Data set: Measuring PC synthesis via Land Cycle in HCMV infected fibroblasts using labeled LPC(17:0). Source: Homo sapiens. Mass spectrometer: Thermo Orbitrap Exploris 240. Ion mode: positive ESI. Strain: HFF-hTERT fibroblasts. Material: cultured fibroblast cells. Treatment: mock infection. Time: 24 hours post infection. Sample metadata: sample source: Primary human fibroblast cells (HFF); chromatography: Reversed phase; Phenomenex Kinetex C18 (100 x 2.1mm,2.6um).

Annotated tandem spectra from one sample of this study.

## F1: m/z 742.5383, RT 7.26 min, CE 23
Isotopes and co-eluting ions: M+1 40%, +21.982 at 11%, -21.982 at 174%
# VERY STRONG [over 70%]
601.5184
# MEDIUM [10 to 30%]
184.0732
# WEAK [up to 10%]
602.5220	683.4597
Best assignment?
Composition C41H77NO8P+; not identified further. Likely class: Glycerophospholipids. Estimated probability 0.99.
Peak assignments: 184.0732 C5H15NO4P+; 601.5184 C39H69O4+

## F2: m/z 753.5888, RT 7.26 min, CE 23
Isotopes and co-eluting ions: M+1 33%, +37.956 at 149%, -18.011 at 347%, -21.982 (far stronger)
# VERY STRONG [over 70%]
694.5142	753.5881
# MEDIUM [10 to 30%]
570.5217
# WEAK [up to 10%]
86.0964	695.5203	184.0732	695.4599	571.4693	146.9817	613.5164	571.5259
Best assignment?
Likely formula C41H83N2O6P ([M+Na]+, ion C41H83N2NaO6P+). Estimated probability 0.97.
Peak assignments: 86.0964 C5H12N+; 570.5217 C36H69NNaO2+; 694.5142 C38H74NNaO6P+; 753.5881 precursor

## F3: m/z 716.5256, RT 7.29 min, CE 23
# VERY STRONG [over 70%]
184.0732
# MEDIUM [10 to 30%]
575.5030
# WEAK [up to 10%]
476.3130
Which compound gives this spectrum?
Composition C39H75NO8P+; not identified further. Estimated probability 0.98.
Peak assignments: 184.0732 C5H15NO4P+; 575.5030 C37H67O4+
